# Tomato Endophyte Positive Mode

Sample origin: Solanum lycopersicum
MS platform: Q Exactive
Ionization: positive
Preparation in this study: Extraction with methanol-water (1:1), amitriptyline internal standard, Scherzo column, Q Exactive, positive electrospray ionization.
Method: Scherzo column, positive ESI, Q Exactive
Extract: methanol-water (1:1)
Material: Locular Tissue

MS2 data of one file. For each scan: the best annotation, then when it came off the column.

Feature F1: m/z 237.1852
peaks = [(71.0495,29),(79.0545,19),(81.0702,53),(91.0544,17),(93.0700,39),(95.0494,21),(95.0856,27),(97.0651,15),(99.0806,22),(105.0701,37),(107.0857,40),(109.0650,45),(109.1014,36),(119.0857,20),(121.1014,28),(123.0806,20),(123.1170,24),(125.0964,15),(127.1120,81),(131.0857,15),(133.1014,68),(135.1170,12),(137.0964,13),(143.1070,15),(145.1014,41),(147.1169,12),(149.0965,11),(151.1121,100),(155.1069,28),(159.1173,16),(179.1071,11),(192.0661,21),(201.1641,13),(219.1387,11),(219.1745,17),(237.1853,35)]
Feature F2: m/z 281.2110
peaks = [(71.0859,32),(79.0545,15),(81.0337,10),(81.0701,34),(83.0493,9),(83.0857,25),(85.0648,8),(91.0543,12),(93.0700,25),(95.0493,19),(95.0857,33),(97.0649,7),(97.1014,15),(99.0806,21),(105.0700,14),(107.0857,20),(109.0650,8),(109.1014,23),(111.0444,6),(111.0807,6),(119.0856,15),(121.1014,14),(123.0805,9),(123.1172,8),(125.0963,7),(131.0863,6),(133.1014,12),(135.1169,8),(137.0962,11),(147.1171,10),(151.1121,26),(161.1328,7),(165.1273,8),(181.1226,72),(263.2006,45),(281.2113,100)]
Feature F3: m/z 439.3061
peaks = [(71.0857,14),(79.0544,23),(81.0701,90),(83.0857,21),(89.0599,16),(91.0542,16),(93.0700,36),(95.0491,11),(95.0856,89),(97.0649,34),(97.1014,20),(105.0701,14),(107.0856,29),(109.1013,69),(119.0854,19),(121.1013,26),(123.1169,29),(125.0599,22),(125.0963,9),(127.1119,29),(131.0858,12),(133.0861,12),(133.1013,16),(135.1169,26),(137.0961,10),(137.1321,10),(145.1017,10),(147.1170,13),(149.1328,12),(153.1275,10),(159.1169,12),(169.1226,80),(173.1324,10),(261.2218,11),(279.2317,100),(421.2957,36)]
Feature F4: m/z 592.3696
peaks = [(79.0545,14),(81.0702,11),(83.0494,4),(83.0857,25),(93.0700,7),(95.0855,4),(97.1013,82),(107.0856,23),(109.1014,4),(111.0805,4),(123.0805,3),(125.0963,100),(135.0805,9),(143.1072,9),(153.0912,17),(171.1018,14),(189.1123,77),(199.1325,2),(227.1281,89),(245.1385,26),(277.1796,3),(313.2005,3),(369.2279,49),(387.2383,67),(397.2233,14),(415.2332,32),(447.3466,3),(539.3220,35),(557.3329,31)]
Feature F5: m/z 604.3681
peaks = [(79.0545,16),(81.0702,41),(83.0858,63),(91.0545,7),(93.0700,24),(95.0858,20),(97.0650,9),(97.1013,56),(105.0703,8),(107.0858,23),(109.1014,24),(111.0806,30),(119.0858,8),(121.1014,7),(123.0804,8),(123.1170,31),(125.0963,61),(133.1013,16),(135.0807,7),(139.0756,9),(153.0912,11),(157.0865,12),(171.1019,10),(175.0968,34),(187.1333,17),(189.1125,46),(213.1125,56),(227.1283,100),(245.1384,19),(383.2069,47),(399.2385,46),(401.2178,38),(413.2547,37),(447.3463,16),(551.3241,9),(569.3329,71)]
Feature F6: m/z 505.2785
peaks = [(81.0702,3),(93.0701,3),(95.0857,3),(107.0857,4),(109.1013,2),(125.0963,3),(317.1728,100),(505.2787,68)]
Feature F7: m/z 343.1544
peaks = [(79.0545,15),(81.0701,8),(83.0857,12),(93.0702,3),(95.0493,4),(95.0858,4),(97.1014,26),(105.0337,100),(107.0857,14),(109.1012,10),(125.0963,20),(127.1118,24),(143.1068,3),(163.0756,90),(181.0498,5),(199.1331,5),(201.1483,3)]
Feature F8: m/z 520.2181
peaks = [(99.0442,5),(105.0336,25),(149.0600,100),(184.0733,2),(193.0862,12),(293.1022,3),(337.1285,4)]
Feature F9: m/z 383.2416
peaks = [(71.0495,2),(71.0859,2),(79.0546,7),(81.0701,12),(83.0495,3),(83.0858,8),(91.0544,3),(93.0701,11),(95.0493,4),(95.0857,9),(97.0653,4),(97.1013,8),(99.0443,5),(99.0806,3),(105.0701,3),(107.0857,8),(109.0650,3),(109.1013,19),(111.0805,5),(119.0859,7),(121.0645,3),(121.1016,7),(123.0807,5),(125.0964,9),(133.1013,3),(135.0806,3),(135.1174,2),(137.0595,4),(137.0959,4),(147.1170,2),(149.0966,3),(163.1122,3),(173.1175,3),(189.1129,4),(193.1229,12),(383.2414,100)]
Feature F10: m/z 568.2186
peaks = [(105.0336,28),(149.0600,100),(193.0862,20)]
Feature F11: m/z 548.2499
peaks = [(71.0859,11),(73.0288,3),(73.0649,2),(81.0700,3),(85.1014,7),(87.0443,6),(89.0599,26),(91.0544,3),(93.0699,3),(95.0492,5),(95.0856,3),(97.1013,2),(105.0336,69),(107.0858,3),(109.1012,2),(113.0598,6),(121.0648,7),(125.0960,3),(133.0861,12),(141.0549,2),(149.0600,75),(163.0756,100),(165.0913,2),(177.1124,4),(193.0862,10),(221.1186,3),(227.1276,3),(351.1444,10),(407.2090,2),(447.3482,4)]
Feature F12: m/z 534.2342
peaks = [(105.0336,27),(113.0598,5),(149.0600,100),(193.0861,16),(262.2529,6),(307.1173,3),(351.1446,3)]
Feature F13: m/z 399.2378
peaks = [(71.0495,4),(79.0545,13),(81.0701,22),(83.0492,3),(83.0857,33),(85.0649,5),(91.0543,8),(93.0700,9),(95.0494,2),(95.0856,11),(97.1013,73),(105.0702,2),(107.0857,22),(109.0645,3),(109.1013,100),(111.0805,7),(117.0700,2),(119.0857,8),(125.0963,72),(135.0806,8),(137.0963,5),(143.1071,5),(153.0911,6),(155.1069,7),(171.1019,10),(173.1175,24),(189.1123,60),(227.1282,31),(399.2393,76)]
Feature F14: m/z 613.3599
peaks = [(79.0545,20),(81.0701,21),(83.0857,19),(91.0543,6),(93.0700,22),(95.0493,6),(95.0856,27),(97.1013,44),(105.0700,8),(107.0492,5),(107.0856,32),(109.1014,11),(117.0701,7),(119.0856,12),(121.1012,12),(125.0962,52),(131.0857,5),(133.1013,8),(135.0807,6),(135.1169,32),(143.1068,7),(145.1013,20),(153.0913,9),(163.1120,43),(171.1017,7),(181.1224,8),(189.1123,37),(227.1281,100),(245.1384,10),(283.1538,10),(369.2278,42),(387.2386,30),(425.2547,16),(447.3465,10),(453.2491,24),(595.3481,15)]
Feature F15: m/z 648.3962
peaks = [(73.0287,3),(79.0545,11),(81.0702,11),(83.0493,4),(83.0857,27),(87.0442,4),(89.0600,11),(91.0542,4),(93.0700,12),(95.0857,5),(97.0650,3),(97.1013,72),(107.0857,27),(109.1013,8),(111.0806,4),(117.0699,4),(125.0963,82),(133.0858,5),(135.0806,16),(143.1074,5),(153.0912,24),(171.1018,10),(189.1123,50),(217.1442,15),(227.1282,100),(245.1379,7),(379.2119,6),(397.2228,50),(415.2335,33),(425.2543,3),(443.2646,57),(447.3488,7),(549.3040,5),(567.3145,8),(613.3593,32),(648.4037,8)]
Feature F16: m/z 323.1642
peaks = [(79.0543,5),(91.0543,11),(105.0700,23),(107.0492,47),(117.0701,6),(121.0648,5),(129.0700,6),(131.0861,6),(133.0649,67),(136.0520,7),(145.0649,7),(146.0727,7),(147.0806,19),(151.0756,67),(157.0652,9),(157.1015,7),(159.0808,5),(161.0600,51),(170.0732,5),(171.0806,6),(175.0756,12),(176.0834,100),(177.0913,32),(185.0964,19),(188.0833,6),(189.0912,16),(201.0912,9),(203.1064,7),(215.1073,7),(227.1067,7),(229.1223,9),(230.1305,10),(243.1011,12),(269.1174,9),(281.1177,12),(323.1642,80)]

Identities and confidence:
F1 (237.1852): Composition C15H25O2+; not identified further. tR 11.1 min.
Annotated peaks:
  71.0495 C4H7O+
  79.0545 C6H7+
  81.0702 C6H9+
  91.0544 C7H7+
  93.0700 C7H9+
  95.0494 C6H7O+
  95.0856 C7H11+
  97.0651 C6H9O+
  99.0806 C6H11O+
  105.0701 C8H9+
  107.0857 C8H11+
  109.0650 C7H9O+
  109.1014 C8H13+
  119.0857 C9H11+
  121.1014 C9H13+
  123.0806 C8H11O+
  123.1170 C9H15+
  125.0964 C8H13O+
  127.1120 C8H15O+
  133.1014 C10H13+
  135.1170 C10H15+
  137.0964 C9H13O+
  143.1070 C8H15O2+ (C7H10 lost)
  147.1169 C11H15+ (C4H10O2 lost)
  149.0965 C10H13O+ (C5H12O lost)
  151.1121 C10H15O+ (C5H10O lost)
  155.1069 C9H15O2+ (C6H10 lost)
  159.1173 C12H15+ (C3H10O2 lost)
  179.1071 C11H15O2+ (C4H10 lost)
  201.1641 C15H21+ (2 H2O lost)
  219.1745 C15H23O+ (H2O lost)
  237.1853 C15H25O2+ (precursor)
F2 (281.2110): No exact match. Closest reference: FA 18:3;O ([M+H]+ 295.2268), shifted by -14.0157 (-CH2). 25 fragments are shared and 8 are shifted. So [M+H]+ of C17H28O3. The formula is firmer than the structure. tR 12.7 min.
Annotated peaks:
  71.0859 C5H11+
  79.0545 C6H7+
  81.0337 C5H5O+
  81.0701 C6H9+
  83.0493 C5H7O+
  83.0857 C6H11+
  85.0648 C5H9O+
  91.0543 C7H7+
  93.0700 C7H9+
  95.0493 C6H7O+
  95.0857 C7H11+
  97.0649 C6H9O+
  97.1014 C7H13+
  99.0806 C6H11O+
  105.0700 C8H9+
  107.0857 C8H11+
  109.0650 C7H9O+
  109.1014 C8H13+
  111.0807 C7H11O+
  119.0856 C9H11+
  121.1014 C9H13+
  123.0805 C8H11O+
  123.1172 C9H15+
  125.0963 C8H13O+
  131.0863 C10H11+
  133.1014 C10H13+
  135.1169 C10H15+
  137.0962 C9H13O+
  147.1171 C11H15+
  151.1121 C10H15O+
  161.1328 C12H17+
  165.1273 C11H17O+
  263.2006 C17H27O2+ (H2O lost)
  281.2113 C17H29O3+ (precursor)
F3 (439.3061): Tentative composition C25H43O6+. Another ion of the same compound would help confirm this. tR 12.9 min.
Annotated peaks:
  71.0857 C5H11+
  79.0544 C6H7+
  81.0701 C6H9+
  83.0857 C6H11+
  91.0542 C7H7+
  93.0700 C7H9+
  95.0491 C6H7O+
  95.0856 C7H11+
  97.0649 C6H9O+
  97.1014 C7H13+
  105.0701 C8H9+
  107.0856 C8H11+
  109.1013 C8H13+
  119.0854 C9H11+
  121.1013 C9H13+
  123.1169 C9H15+
  125.0599 C7H9O2+
  125.0963 C8H13O+
  127.1119 C8H15O+
  131.0858 C10H11+
  133.1013 C10H13+
  135.1169 C10H15+
  137.0961 C9H13O+
  137.1321 C10H17+
  145.1017 C11H13+
  147.1170 C11H15+
  149.1328 C11H17+
  153.1275 C10H17O+
  159.1169 C12H15+
  169.1226 C10H17O2+
  173.1324 C13H17+
  261.2218 C18H29O+
  279.2317 C18H31O2+
  421.2957 C25H41O5+ (H2O lost)
F4 (592.3696): C29H54NO11+; most likely C29H50O11 as [M+NH4]+. No structure assigned. tR 11.0 min.
Annotated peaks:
  79.0545 C6H7+
  81.0702 C6H9+
  83.0494 C5H7O+
  83.0857 C6H11+
  93.0700 C7H9+
  97.1013 C7H13+
  107.0856 C8H11+
  109.1014 C8H13+
  125.0963 C8H13O+
  135.0805 C9H11O+
  143.1072 C8H15O2+
  153.0912 C9H13O2+
  171.1018 C9H15O3+
  189.1123 C9H17O4+
  227.1281 C12H19O4+
  245.1385 C12H21O5+
  369.2279 C20H33O6+
  387.2383 C20H35O7+
  415.2332 C21H35O8+
  539.3220 C29H47O9+ (2 H2O + NH3 lost)
  557.3329 C29H49O10+ (H2O + NH3 lost)
F5 (604.3681): C30H54NO11+; most likely C30H50O11 as [M+NH4]+. No structure assigned. Likely class: Glycerolipids. tR 11.4 min.
Annotated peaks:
  79.0545 C6H7+
  81.0702 C6H9+
  83.0858 C6H11+
  91.0545 C7H7+
  93.0700 C7H9+
  95.0858 C7H11+
  97.0650 C6H9O+
  97.1013 C7H13+
  105.0703 C8H9+
  107.0858 C8H11+
  109.1014 C8H13+
  111.0806 C7H11O+
  119.0858 C9H11+
  121.1014 C9H13+
  123.0804 C8H11O+
  123.1170 C9H15+
  125.0963 C8H13O+
  133.1013 C10H13+
  135.0807 C9H11O+
  139.0756 C8H11O2+
  153.0912 C9H13O2+
  157.0865 C8H13O3+
  171.1019 C9H15O3+
  175.0968 C8H15O4+
  187.1333 C10H19O3+
  189.1125 C9H17O4+
  213.1125 C11H17O4+
  227.1283 C12H19O4+
  245.1384 C12H21O5+
  383.2069 C20H31O7+
  399.2385 C21H35O7+
  401.2178 C20H33O8+
  413.2547 C22H37O7+
  447.3463 C28H47O4+
  551.3241 C30H47O9+ (2 H2O + NH3 lost)
  569.3329 C30H49O10+ (H2O + NH3 lost)
F6 (505.2785): C26H42NaO8+; most likely C26H42O8 as [M+Na]+. No structure assigned. tR 11.1 min.
Annotated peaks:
  317.1728 C17H26NaO4+
  505.2787 C26H42NaO8+ (precursor)
F7 (343.1544): Composition C20H23O5+; not identified further. Likely class: Benzene and substituted derivatives. tR 12.5 min.
Annotated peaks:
  79.0545 C6H7+
  81.0701 C6H9+
  83.0857 C6H11+
  95.0493 C6H7O+
  95.0858 C7H11+
  97.1014 C7H13+
  105.0337 C7H5O+
  107.0857 C8H11+
  109.1012 C8H13+
  125.0963 C8H13O+
  127.1118 C8H15O+
  163.0756 C10H11O2+
  181.0498 C9H9O4+
F8 (520.2181): C26H34NO10+; most likely C26H30O10 as [M+NH4]+. No structure assigned. Likely class: Benzene and substituted derivatives. tR 11.6 min.
Possible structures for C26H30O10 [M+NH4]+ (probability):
  O=C(CCC(=O)OCCOCCOC(=O)c1ccccc1)OCCOCCOC(=O)c1ccccc1 (in silico) 23%
  other 77%
Annotated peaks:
  99.0442 C5H7O2+
  105.0336 C7H5O+
  149.0600 C9H9O2+
  193.0862 C11H13O3+
  337.1285 C17H21O7+
F9 (383.2416): Tentative composition C21H35O6+. Another ion of the same compound would help confirm this. tR 11.5 min.
Annotated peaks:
  71.0495 C4H7O+
  71.0859 C5H11+
  79.0546 C6H7+
  81.0701 C6H9+
  83.0495 C5H7O+
  83.0858 C6H11+
  91.0544 C7H7+
  93.0701 C7H9+
  95.0493 C6H7O+
  95.0857 C7H11+
  97.0653 C6H9O+
  97.1013 C7H13+
  99.0443 C5H7O2+
  99.0806 C6H11O+
  105.0701 C8H9+
  107.0857 C8H11+
  109.0650 C7H9O+
  109.1013 C8H13+
  111.0805 C7H11O+
  119.0859 C9H11+
  121.0645 C8H9O+
  121.1016 C9H13+
  123.0807 C8H11O+
  125.0964 C8H13O+
  133.1013 C10H13+
  135.0806 C9H11O+
  135.1174 C10H15+
  137.0595 C8H9O2+
  137.0959 C9H13O+
  147.1170 C11H15+
  149.0966 C10H13O+
  163.1122 C11H15O+
  173.1175 C9H17O3+
  189.1129 C9H17O4+
  193.1229 C12H17O2+
  383.2414 C21H35O6+ (precursor)
F10 (568.2186): C30H34NO10+; most likely C30H30O10 as [M+NH4]+. No structure assigned. tR 12.1 min.
Possible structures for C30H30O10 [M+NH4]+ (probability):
  O=C(OCCOCCOC(=O)c1ccccc1C(=O)OCCOCCOC(=O)c1ccccc1)c1ccccc1 (in silico) 19%
  other 81%
Annotated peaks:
  105.0336 C7H5O+
  149.0600 C9H9O2+
  193.0862 C11H13O3+
F11 (548.2499): C28H38NO10+; most likely C28H34O10 as [M+NH4]+. No structure assigned. Likely class: Benzene and substituted derivatives. tR 12.2 min.
Annotated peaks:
  71.0859 C5H11+
  85.1014 C6H13+
  87.0443 C4H7O2+
  89.0599 C4H9O2+
  95.0492 C6H7O+
  105.0336 C7H5O+
  113.0598 C6H9O2+
  121.0648 C8H9O+
  133.0861 C6H13O3+
  149.0600 C9H9O2+
  163.0756 C10H11O2+
  177.1124 C8H17O4+
  193.0862 C11H13O3+
  351.1444 C18H23O7+
F12 (534.2342): C27H36NO10+; most likely C27H32O10 as [M+NH4]+. No structure assigned. Likely class: Benzene and substituted derivatives. tR 11.9 min.
Possible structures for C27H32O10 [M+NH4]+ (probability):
  O=C(CCCC(=O)OCCOCCOC(=O)c1ccccc1)OCCOCCOC(=O)c1ccccc1 (in silico) 17%
  CC(CC(=O)OCCOCCOC(=O)c1ccccc1)C(=O)OCCOCCOC(=O)c1ccccc1 (in silico) 3%
  other 80%
Annotated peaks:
  105.0336 C7H5O+
  113.0598 C6H9O2+
  149.0600 C9H9O2+
  193.0861 C11H13O3+
F13 (399.2378): Composition C21H35O7+; not identified further. May be an in-source fragment. tR 11.5 min.
Annotated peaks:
  79.0545 C6H7+
  81.0701 C6H9+
  83.0857 C6H11+
  85.0649 C5H9O+
  91.0543 C7H7+
  93.0700 C7H9+
  95.0856 C7H11+
  97.1013 C7H13+
  107.0857 C8H11+
  109.1013 C8H13+
  111.0805 C7H11O+
  119.0857 C9H11+
  125.0963 C8H13O+
  135.0806 C9H11O+
  137.0963 C9H13O+
  143.1071 C8H15O2+
  153.0911 C9H13O2+
  155.1069 C9H15O2+
  171.1019 C9H15O3+
  173.1175 C9H17O3+
  189.1123 C9H17O4+
  227.1282 C12H19O4+
  399.2393 C21H35O7+ (precursor)
F14 (613.3599): C32H53O11+; most likely C32H52O11 as [M+H]+. No structure assigned. tR 11.4 min.
Annotated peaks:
  79.0545 C6H7+
  81.0701 C6H9+
  83.0857 C6H11+
  91.0543 C7H7+
  93.0700 C7H9+
  95.0493 C6H7O+
  95.0856 C7H11+
  97.1013 C7H13+
  105.0700 C8H9+
  107.0492 C7H7O+
  107.0856 C8H11+
  109.1014 C8H13+
  117.0701 C9H9+
  119.0856 C9H11+
  121.1012 C9H13+
  125.0962 C8H13O+
  131.0857 C10H11+
  133.1013 C10H13+
  135.0807 C9H11O+
  135.1169 C10H15+
  143.1068 C8H15O2+
  145.1013 C11H13+
  153.0913 C9H13O2+
  163.1120 C11H15O+
  171.1017 C9H15O3+
  181.1224 C11H17O2+
  189.1123 C9H17O4+
  227.1281 C12H19O4+
  245.1384 C12H21O5+
  283.1538 C15H23O5+
  369.2278 C20H33O6+
  387.2386 C20H35O7+
  425.2547 C23H37O7+
  447.3465 C28H47O4+
  453.2491 C24H37O8+
  595.3481 C32H51O10+ (H2O lost)
F15 (648.3962): C32H58NO12+; most likely C32H54O12 as [M+NH4]+. No structure assigned. tR 12.1 min.
Annotated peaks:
  79.0545 C6H7+
  81.0702 C6H9+
  83.0493 C5H7O+
  83.0857 C6H11+
  89.0600 C4H9O2+
  93.0700 C7H9+
  95.0857 C7H11+
  97.1013 C7H13+
  107.0857 C8H11+
  109.1013 C8H13+
  125.0963 C8H13O+
  133.0858 C6H13O3+
  135.0806 C9H11O+
  143.1074 C8H15O2+
  153.0912 C9H13O2+
  171.1018 C9H15O3+
  189.1123 C9H17O4+
  217.1442 C11H21O4+
  227.1282 C12H19O4+
  245.1379 C12H21O5+
  397.2228 C21H33O7+
  415.2335 C21H35O8+
  443.2646 C23H39O8+
  447.3488 C28H47O4+
  567.3145 C30H47O10+ (C2H11NO2 lost)
  613.3593 C32H53O11+ (H2O + NH3 lost)
  648.4037 C32H58NO12+ (precursor)
F16 (323.1642): The ion is best explained as C21H23O3+. tR 11.6 min.
Annotated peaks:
  79.0543 C6H7+
  91.0543 C7H7+
  105.0700 C8H9+
  107.0492 C7H7O+
  117.0701 C9H9+
  121.0648 C8H9O+
  129.0700 C10H9+
  131.0861 C10H11+
  133.0649 C9H9O+
  145.0649 C10H9O+
  147.0806 C10H11O+
  151.0756 C9H11O2+
  157.0652 C11H9O+
  157.1015 C12H13+
  159.0808 C11H11O+
  161.0600 C10H9O2+
  171.0806 C12H11O+
  175.0756 C11H11O2+
  176.0834 C11H12O2+•
  177.0913 C11H13O2+
  185.0964 C13H13O+
  189.0912 C12H13O2+
  201.0912 C13H13O2+
  203.1064 C13H15O2+
  215.1073 C14H15O2+
  227.1067 C15H15O2+ (C6H8O lost)
  229.1223 C15H17O2+ (C6H6O lost)
  230.1305 C15H18O2+•
  243.1011 C15H15O3+ (C6H8 lost)
  269.1174 C17H17O3+ (C4H6 lost)
  281.1177 C18H17O3+ (C3H6 lost)
  323.1642 C21H23O3+ (precursor)
